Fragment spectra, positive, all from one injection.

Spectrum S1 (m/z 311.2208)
81.0704 (73, C6H9+), 83.0861 (34, C6H11+), 93.0702 (61, C7H9+), 95.0859 (100, C7H11+), 99.0444 (59, C5H7O2+), 107.0858 (37, C8H11+), 109.1014 (51, C8H13+), 111.0807 (38, C7H11O+), 139.0752 (37, C8H11O2+), 155.1064 (33, C9H15O2+), 155.1429 (45, C10H19O+), 251.2002 (36, C16H27O2+ (loss of C2H4O2)), 275.1998 (54, C18H27O2+ (loss of 2 H2O)), 293.2101 (82, C18H29O3+ (loss of H2O))
What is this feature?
Composition C18H31O4+; not identified further. Confidence 1.00. tR 4.7 min.
Ranked candidates for C18H30O4 [M+H]+: Sterebin A, CC(=O)C=CC1C(C)(O)C(O)C(O)C2C(C)(C)CCCC21C, p=0.10; not listed, p=0.90

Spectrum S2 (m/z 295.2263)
81.0704 (68, C6H9+), 83.0860 (24, C6H11+), 93.0702 (40, C7H9+), 95.0859 (68, C7H11+), 107.0858 (33, C8H11+), 109.1014 (42, C8H13+), 119.0857 (33, C9H11+), 121.1012 (44), 133.0648 (100, C9H9O+), 133.1028 (31), 135.1167 (25, C10H15+), 147.1167 (24, C11H15+), 277.2155 (58, C18H29O2+ (loss of H2O)), 279.2361 (30)
Identity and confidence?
Likely formula C18H30O3 ([M+H]+, ion C18H31O3+). Confidence 0.90. tR 4.9 min.

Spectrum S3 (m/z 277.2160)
79.0548 (22, C6H7+), 81.0704 (49, C6H9+), 91.0546 (24, C7H7+), 93.0703 (44, C7H9+), 95.0859 (47, C7H11+), 105.0702 (32, C8H9+), 107.0858 (39, C8H11+), 109.1014 (31, C8H13+), 119.0857 (28, C9H11+), 121.1013 (34), 133.1011 (23, C10H13+), 135.1168 (30, C10H15+), 147.1168 (20, C11H15+), 277.2162 (100, C18H29O2+ (precursor))
Which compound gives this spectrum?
Composition C18H29O2+; not identified further. Confidence 1.00. tR 4.9 min.

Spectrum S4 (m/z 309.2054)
81.0704 (70, C6H9+), 85.0653 (34, C5H9O+), 93.0703 (46, C7H9+), 95.0859 (73, C7H11+), 107.0858 (37, C8H11+), 109.1015 (49, C8H13+), 121.1013 (41), 133.1027 (29), 135.1169 (36, C10H15+), 137.0963 (31, C9H13O+), 275.2003 (34), 291.1949 (100, C18H27O3+ (loss of H2O)), 293.2101 (42), 309.2037 (58, C18H29O4+ (precursor))
What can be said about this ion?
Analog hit: FA 18:2;O3 | [M+H-2H2O]+ | delta +15.9949 | +O. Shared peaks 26, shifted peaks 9. Ion formula C18H29O4+. Most simply an extra oxygen (hydroxylated or oxidized form), position undetermined. The formula is firmer than the structure. tR 4.9 min.

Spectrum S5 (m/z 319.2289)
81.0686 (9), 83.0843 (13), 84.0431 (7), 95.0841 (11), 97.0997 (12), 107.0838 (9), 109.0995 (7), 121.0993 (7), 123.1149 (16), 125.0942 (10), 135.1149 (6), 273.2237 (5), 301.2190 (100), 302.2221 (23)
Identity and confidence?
No confident match or formula. tR 5.0 min.

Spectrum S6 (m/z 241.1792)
79.0547 (16, C6H7+), 81.0704 (29, C6H9+), 93.0703 (42, C7H9+), 95.0859 (44, C7H11+), 97.0652 (20, C6H9O+), 97.1015 (16, C7H13+), 107.0858 (31, C8H11+), 109.1014 (24, C8H13+), 121.1013 (80), 135.1168 (35, C10H15+), 177.1636 (100, C13H21+ (loss of CH2O2 + H2O)), 178.1670 (17), 187.1480 (23, C14H19+ (loss of 3 H2O)), 205.1586 (16, C14H21O+ (loss of 2 H2O))
Best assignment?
Composition C14H25O3+; not identified further. Confidence 0.99. tR 5.0 min.

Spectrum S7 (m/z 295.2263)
79.0548 (33, C6H7+), 81.0704 (74, C6H9+), 83.0861 (37, C6H11+), 93.0703 (58, C7H9+), 95.0859 (70, C7H11+), 97.1016 (36, C7H13+), 99.0808 (38, C6H11O+), 107.0858 (50, C8H11+), 109.1014 (44, C8H13+), 121.1013 (42), 125.0961 (33), 135.1168 (36, C10H15+), 277.2159 (100, C18H29O2+ (loss of H2O)), 295.2260 (55, C18H31O3+ (precursor))
Best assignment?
Composition C18H31O3+; not identified further. Confidence 1.00. tR 5.0 min.

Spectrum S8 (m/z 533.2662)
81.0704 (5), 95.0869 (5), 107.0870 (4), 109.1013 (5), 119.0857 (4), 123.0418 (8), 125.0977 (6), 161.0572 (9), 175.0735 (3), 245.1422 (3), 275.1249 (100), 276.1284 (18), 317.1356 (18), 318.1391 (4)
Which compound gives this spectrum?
Not annotated. tR 5.0 min.

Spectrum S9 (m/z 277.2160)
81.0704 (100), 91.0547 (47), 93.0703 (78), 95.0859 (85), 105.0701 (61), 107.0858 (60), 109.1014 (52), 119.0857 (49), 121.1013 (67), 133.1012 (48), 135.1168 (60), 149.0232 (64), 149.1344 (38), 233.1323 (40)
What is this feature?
Unassigned. tR 5.0 min.

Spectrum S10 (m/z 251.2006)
81.0704 (89, C6H9+), 83.0860 (44, C6H11+), 93.0703 (49, C7H9+), 95.0860 (100, C7H11+), 97.1016 (41, C7H13+), 107.0858 (48, C8H11+), 109.1015 (64, C8H13+), 121.1013 (50), 133.1012 (52, C10H13+), 135.1168 (51, C10H15+), 147.1167 (61, C11H15+), 217.1950 (65), 235.2054 (50), 251.2004 (64, C16H27O2+ (precursor))
Best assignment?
Composition C16H27O2+; not identified further. Confidence 1.00. tR 5.1 min.

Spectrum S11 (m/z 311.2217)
81.0704 (10, C6H9+), 93.0703 (7, C7H9+), 95.0859 (12, C7H11+), 97.1015 (6, C7H13+), 99.0808 (5, C6H11O+), 107.0858 (5, C8H11+), 109.1015 (6, C8H13+), 121.1012 (5), 125.0962 (4), 268.2631 (6), 275.2004 (7, C18H27O2+ (loss of 2 H2O)), 293.2107 (100, C18H29O3+ (loss of H2O)), 294.2141 (25), 295.2239 (4)
Best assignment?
Likely formula C18H30O4 ([M+H]+, ion C18H31O4+). Confidence 0.71. tR 5.1 min.

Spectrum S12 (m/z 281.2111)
81.0704 (66, C6H9+), 83.0860 (37, C6H11+), 93.0702 (32, C7H9+), 95.0859 (99, C7H11+), 97.1015 (32, C7H13+), 107.0857 (37, C8H11+), 109.1014 (70, C8H13+), 121.1013 (46), 123.1170 (32, C9H15+), 125.0597 (40, C7H9O2+), 133.0648 (71, C9H9O+), 135.1167 (41, C10H15+), 149.1324 (35, C11H17+), 263.2004 (100, C17H27O2+ (loss of H2O))
Annotation?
Likely formula C17H28O3 ([M+H]+, ion C17H29O3+). Confidence 0.91. tR 5.2 min.

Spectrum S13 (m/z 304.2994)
91.0546 (45, C7H7+), 92.0579 (4), 212.2369 (26, C14H30N+ (loss of C7H8)), 213.2403 (4), 304.2993 (100, C21H38N+ (precursor))
What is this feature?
[M]+ of C21H38N: Benzododecinium, CCCCCCCCCCCC[N+](C)(C)Cc1ccccc1, or an isomer much like it. Likely class: Benzene and substituted derivatives. Confidence 0.97. tR 5.2 min.
Ranked candidates for C21H38N [M]+: Benzododecinium, CCCCCCCCCCCC[N+](C)(C)Cc1ccccc1, p=0.97; not listed, p=0.03

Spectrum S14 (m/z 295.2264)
79.0547 (34, C6H7+), 81.0704 (67, C6H9+), 83.0860 (38, C6H11+), 93.0703 (59, C7H9+), 95.0859 (59, C7H11+), 99.0808 (55, C6H11O+), 107.0858 (47, C8H11+), 109.1014 (35, C8H13+), 121.1012 (46), 135.1167 (54, C10H15+), 151.1116 (42, C10H15O+), 161.1323 (31, C12H17+), 179.1428 (63, C12H19O+), 277.2158 (100, C18H29O2+ (loss of H2O))
Which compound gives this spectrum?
Likely formula C18H30O3 ([M+H]+, ion C18H31O3+). Confidence 0.98. tR 5.3 min.

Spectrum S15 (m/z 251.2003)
81.0704 (41, C6H9+), 83.0860 (27, C6H11+), 93.0703 (16, C7H9+), 95.0859 (54, C7H11+), 97.0652 (100, C6H9O+), 97.1015 (20, C7H13+), 107.0858 (15, C8H11+), 109.1014 (31, C8H13+), 113.0599 (57, C6H9O2+), 121.1013 (21), 123.1169 (18, C9H15+), 125.0598 (54, C7H9O2+), 217.1949 (18), 251.2004 (34, C16H27O2+ (precursor))
Which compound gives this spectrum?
Composition C16H27O2+; not identified further. Confidence 1.00. tR 5.4 min.

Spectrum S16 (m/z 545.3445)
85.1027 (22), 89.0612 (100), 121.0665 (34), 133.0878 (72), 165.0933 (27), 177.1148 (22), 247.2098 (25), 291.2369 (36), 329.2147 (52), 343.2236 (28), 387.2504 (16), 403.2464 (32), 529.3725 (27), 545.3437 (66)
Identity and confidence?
No confident match or formula. tR 5.4 min.

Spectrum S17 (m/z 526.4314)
85.1017 (26, C6H13+), 87.0445 (4), 89.0602 (100), 90.0634 (4), 99.1172 (4, C7H15+), 117.0912 (5, C6H13O2+), 133.0859 (73), 134.0892 (6), 177.1120 (23), 221.1381 (5), 315.2888 (5), 327.2008 (17, C14H31O8+), 509.4043 (17, C27H57O8+ (loss of NH3)), 510.4078 (7)
Best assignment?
Likely formula C27H56O8 ([M+NH4]+, ion C27H60NO8+). Confidence 0.95. tR 5.6 min.
Ranked candidates for C27H56O8 [M+NH4]+: CCCCCCCCCCCCCOCCOCCOCCOCCOCCOCCOCCO, p=0.19; CCCCCCCCCCCC(C)OCCOCCOCCOCCOCCOCCOCCO (in silico), p=0.10; not listed, p=0.71

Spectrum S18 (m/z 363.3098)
85.1017 (17, C6H13+), 89.0602 (100), 90.0634 (5), 97.1016 (3), 99.1171 (2), 107.0706 (6, C4H11O3+), 111.1169 (2), 133.0859 (38), 134.0892 (3), 151.0963 (5, C6H15O4+), 177.1120 (8), 195.1225 (22, C8H19O5+), 196.1257 (2), 363.3103 (7, C20H43O5+ (precursor))
What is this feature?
Composition C20H43O5+; not identified further. Confidence 1.00. tR 5.6 min.

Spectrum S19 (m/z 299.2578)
81.0704 (77, C6H9+), 83.0860 (85, C6H11+), 85.1017 (28, C6H13+), 95.0859 (100, C7H11+), 97.1015 (91, C7H13+), 109.1014 (68, C8H13+), 111.1170 (45, C8H15+), 121.1013 (24), 123.1169 (37, C9H15+), 133.1012 (29, C10H13+), 161.1323 (24, C12H17+), 245.2260 (50, C18H29+ (loss of 3 H2O)), 263.2365 (43, C18H31O+ (loss of 2 H2O)), 283.2626 (41)
Identity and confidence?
Composition C18H35O3+; not identified further. Confidence 1.00. tR 5.6 min.

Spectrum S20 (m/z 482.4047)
85.1017 (25, C6H13+), 89.0602 (100), 90.0634 (5), 113.1327 (4), 133.0859 (66), 134.0893 (5), 177.1120 (21), 195.1225 (4, C8H19O5+), 239.1486 (4), 271.2628 (4), 283.1748 (28, C12H27O7+), 284.1785 (4), 465.3782 (24, C25H53O7+ (loss of NH3)), 466.3818 (8)
Identity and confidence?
Likely formula C25H52O7 ([M+NH4]+, ion C25H56NO7+). Confidence 0.99. tR 5.6 min.
Ranked candidates for C25H52O7 [M+NH4]+: CCCCCCCCCCCCCOCCOCCOCCOCCOCCOCCO, p=0.30; CC(C)CCCCCCCCCCOCCOCCOCCOCCOCCOCCO, p=0.09; not listed, p=0.61

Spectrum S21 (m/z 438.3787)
85.1017 (27, C6H13+), 89.0602 (100), 90.0635 (5), 99.1172 (4, C7H15+), 113.1327 (4), 133.0859 (71), 134.0892 (5), 151.0964 (6, C6H15O4+), 177.1120 (13), 195.1227 (5, C8H19O5+), 239.1487 (43, C10H23O6+), 240.1519 (6), 421.3519 (33, C23H49O6+ (loss of NH3)), 422.3551 (11)
Identity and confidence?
Likely formula C23H48O6 ([M+NH4]+, ion C23H52NO6+). Confidence 0.99. tR 5.6 min.
Ranked candidates for C23H48O6 [M+NH4]+: 2-[2-[2-[2-(2-tridecoxyethoxy)ethoxy]ethoxy]ethoxy]ethanol, CCCCCCCCCCCCCOCCOCCOCCOCCOCCO, p=0.30; not listed, p=0.70

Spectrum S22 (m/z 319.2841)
81.0705 (5), 85.1017 (17, C6H13+), 89.0238 (3), 89.0602 (100), 90.0644 (5), 95.0859 (6), 97.1016 (3, C7H13+), 107.0705 (6, C4H11O3+), 109.1014 (4), 123.1171 (3), 133.0858 (20), 151.0964 (35, C6H15O4+), 257.2254 (3), 303.2313 (5)
Which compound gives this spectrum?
[M+H]+ of C18H38O4. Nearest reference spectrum Triethylene Glycol Monododecyl Ether, CCCCCCCCCCCCOCCOCCOCCO; the fit is partial, so an isomer is as likely. Branching and double-bond position are not determined by this spectrum. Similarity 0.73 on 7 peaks. tR 5.6 min.

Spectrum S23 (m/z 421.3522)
81.0704 (4), 85.1017 (24, C6H13+), 89.0602 (100), 90.0634 (4), 95.0859 (4, C7H11+), 107.0857 (4), 133.0860 (58), 134.0893 (5), 151.0965 (5, C6H15O4+), 177.1120 (10), 180.9896 (11), 195.1225 (6, C8H19O5+), 239.1487 (22, C10H23O6+), 421.3499 (5, C23H49O6+ (precursor))
Identity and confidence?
Likely formula C23H48O6 ([M+H]+, ion C23H49O6+). Confidence 0.97. tR 5.6 min.
Ranked candidates for C23H48O6 [M+H]+: 2-[2-[2-[2-(2-tridecoxyethoxy)ethoxy]ethoxy]ethoxy]ethanol, CCCCCCCCCCCCCOCCOCCOCCOCCOCCO, p=0.30; CCCCCCC(C)CCCCCOCCOCCOCCOCCOCCO (in silico), p=0.03; not listed, p=0.67

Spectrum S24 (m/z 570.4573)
85.1017 (16, C6H13+), 87.0445 (5, C4H7O2+), 89.0602 (100, C4H9O2+), 90.0634 (4), 99.1172 (3, C7H15+), 117.0912 (5, C6H13O2+), 133.0859 (60, C6H13O3+), 134.0892 (4), 177.1119 (20, C8H17O4+), 221.1377 (3, C10H21O5+), 271.2629 (4, C17H35O2+), 371.2269 (11, C16H35O9+), 553.4307 (7, C29H61O9+ (loss of NH3)), 554.4332 (3)
Best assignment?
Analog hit: Polidocanol | CCCCCCCCCCCCOCCOCCOCCOCCOCCOCCOCCOCCOCCO | [M+NH4]+ | delta -30.0106 | -CH2O. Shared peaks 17, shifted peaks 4. That gives C29H60O9 ([M+NH4]+). The formula is firmer than the structure. tR 5.6 min.

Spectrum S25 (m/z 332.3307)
81.0704 (1), 85.1017 (3, C6H13+), 89.0602 (13), 91.0546 (43, C7H7+), 92.0579 (4), 95.0859 (3, C7H11+), 109.1014 (2), 133.0859 (3), 149.0596 (3), 151.0963 (6), 240.2682 (25, C16H34N+ (loss of C7H8)), 241.2716 (5), 315.2683 (1), 332.3306 (100, C23H42N+ (precursor))
Annotation?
[M]+ of C23H42N: Benzyl-dimethyl-tetradecylammonium, CCCCCCCCCCCCCC[N+](C)(C)Cc1ccccc1, or an isomer much like it. Confidence 0.92. tR 5.6 min.
Ranked candidates for C23H42N [M]+: Benzyl-dimethyl-tetradecylammonium, CCCCCCCCCCCCCC[N+](C)(C)Cc1ccccc1, p=0.92; not listed, p=0.08

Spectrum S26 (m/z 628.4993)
83.0860 (4, C6H11+), 85.1017 (17, C6H13+), 87.0445 (7, C4H7O2+), 89.0601 (100, C4H9O2+), 90.0634 (4), 97.1015 (5, C7H13+), 117.0911 (8, C6H13O2+), 133.0858 (59, C6H13O3+), 134.0892 (4), 177.1119 (18, C8H17O4+), 221.1380 (4, C10H21O5+), 285.2781 (5, C18H37O2+), 415.2529 (5, C18H39O10+), 611.4724 (5, C32H67O10+ (loss of NH3))
Annotation?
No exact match. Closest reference: Polidocanol, CCCCCCCCCCCCOCCOCCOCCOCCOCCOCCOCCOCCOCCO ([M+NH4]+ 600.4681), shifted by +28.0313 (+C2H4). (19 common, 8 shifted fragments) Formula C32H66O10, [M+NH4]+. Probably C2H4 more (chain two carbons longer, or two methyls); the site is not known. The formula is firmer than the structure. tR 5.7 min.

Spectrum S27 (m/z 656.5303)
85.1017 (18, C6H13+), 87.0445 (20, C4H7O2+), 89.0602 (100), 97.1016 (7, C7H13+), 117.0912 (11, C6H13O2+), 133.0859 (67), 177.1119 (23), 221.1377 (5), 285.2786 (8, C18H37O2+), 329.3044 (6, C20H41O3+), 531.3864 (10), 576.4147 (10), 611.4720 (9, C32H67O10+ (loss of C2H7N)), 656.5311 (29, C34H74NO10+ (precursor))
Which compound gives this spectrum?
Likely formula C34H70O10 ([M+NH4]+, ion C34H74NO10+). Likely class: Organooxygen compounds. Confidence 0.92. tR 5.8 min.
Ranked candidates for C34H70O10 [M+NH4]+: CCCCCCCCCCCCCCCCOCCOCCOCCOCCOCCOCCOCCOCCOCCO, p=0.46; not listed, p=0.54

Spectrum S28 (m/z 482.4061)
85.1017 (17, C6H13+), 89.0602 (100), 90.0634 (6), 97.1016 (5, C7H13+), 117.0912 (4, C6H13O2+), 133.0859 (54), 134.0892 (5), 177.1119 (17), 239.1488 (5, C10H23O6+), 271.2632 (6), 283.1748 (15, C12H27O7+), 436.3703 (5), 465.3782 (19, C25H53O7+ (loss of NH3)), 466.3818 (6)
Which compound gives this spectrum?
Likely formula C25H52O7 ([M+NH4]+, ion C25H56NO7+). Confidence 0.99. tR 5.8 min.
Ranked candidates for C25H52O7 [M+NH4]+: CCCCCCCCCCCCCOCCOCCOCCOCCOCCOCCO, p=0.30; CC(C)CCCCCCCCCCOCCOCCOCCOCCOCCOCCO, p=0.09; not listed, p=0.61

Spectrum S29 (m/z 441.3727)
81.0704 (59, C6H9+), 93.0703 (43, C7H9+), 95.0859 (70, C7H11+), 105.0702 (30, C8H9+), 107.0858 (70, C8H11+), 109.1014 (100, C8H13+), 119.0856 (42, C9H11+), 121.1013 (61), 123.1169 (40, C9H15+), 133.1011 (42, C10H13+), 135.1168 (57, C10H15+), 147.1167 (49, C11H15+), 149.1323 (55, C11H17+), 203.1792 (31, C15H23+)
What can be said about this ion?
Composition C30H49O2+; not identified further. Confidence 1.00. tR 5.8 min.

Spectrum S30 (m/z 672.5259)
83.0860 (5, C6H11+), 85.1017 (17, C6H13+), 87.0445 (9, C4H7O2+), 89.0602 (100, C4H9O2+), 90.0634 (5), 97.1015 (6, C7H13+), 117.0912 (9, C6H13O2+), 133.0859 (55, C6H13O3+), 134.0892 (5), 177.1119 (19, C8H17O4+), 283.2625 (10, C18H35O2+), 284.2662 (15), 285.2762 (7), 575.4127 (11)
What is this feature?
Likely formula C34H70O11 ([M+NH4]+, ion C34H74NO11+). Confidence 0.97. tR 5.8 min.
Ranked candidates for C34H70O11 [M+NH4]+: CCCCCCCCCCCCCCOCCOCCOCCOCCOCCOCCOCCOCCOCCOCCO, p=0.50; not listed, p=0.50

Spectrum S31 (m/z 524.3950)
81.0704 (96, C6H9+), 83.0497 (24, C5H7O+), 85.1017 (22, C6H13+), 87.0445 (30, C4H7O2+), 89.0602 (100), 93.0703 (29, C7H9+), 95.0859 (52, C7H11+), 107.0858 (47, C8H11+), 109.1014 (35, C8H13+), 121.1013 (23), 125.0961 (28), 133.0857 (60), 133.1011 (22, C10H13+), 135.1168 (26, C10H15+)
Which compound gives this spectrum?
Best ion formula, uncertain: C30H54NO6+. Confidence 0.81. tR 5.8 min.

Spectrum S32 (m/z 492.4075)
81.0704 (43, C6H9+), 93.0702 (23, C7H9+), 95.0859 (36, C7H11+), 97.1015 (21, C7H13+), 107.0857 (70, C8H11+), 109.1013 (40, C8H13+), 121.1012 (25), 125.0961 (71), 133.1010 (19, C10H13+), 135.1167 (24, C10H15+), 143.1065 (71, C8H15O2+), 147.1167 (21, C11H15+), 283.2627 (100, C18H35O2+), 369.2970 (21)
Annotation?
Likely formula C30H50O4 ([M+NH4]+, ion C30H54NO4+). Confidence 0.96. tR 5.8 min.
Ranked candidates for C30H50O4 [M+NH4]+: eichlerianic acid, C=C(C)C1CCC2(C)C(CCC3C(C4(C)CCC(C(C)(C)O)O4)CCC32C)C1(C)CCC(=O)O, p=0.25; (3alphaOH,20S,24S)-3,19:20,24-Diepoxydammarane-3,25-diol, CC(C)(O)C1CCC(C)(C2CCC3(C)C2CCC2C45CCC(O)(OC4)C(C)(C)C5CCC23C)O1, p=0.04; not listed, p=0.71

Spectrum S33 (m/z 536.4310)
81.0704 (18, C6H9+), 89.0602 (16), 93.0703 (9, C7H9+), 95.0859 (16, C7H11+), 107.0858 (14, C8H11+), 109.1014 (18, C8H13+), 119.0856 (8, C9H11+), 121.1013 (9), 125.0962 (10), 133.0859 (10), 133.1010 (8, C10H13+), 135.1167 (9, C10H15+), 147.1167 (8, C11H15+), 283.2628 (100, C18H35O2+)
What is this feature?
Composition C32H58NO5+; not identified further. Confidence 0.95. tR 5.8 min.

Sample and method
Listed for the study as a whole: Homo sapiens, environmental samples
Acquired on: Orbitrap (Q-Exactive)
Preparation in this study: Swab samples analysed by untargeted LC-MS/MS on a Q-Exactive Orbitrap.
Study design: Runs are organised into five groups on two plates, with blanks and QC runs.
Material: swab
Repository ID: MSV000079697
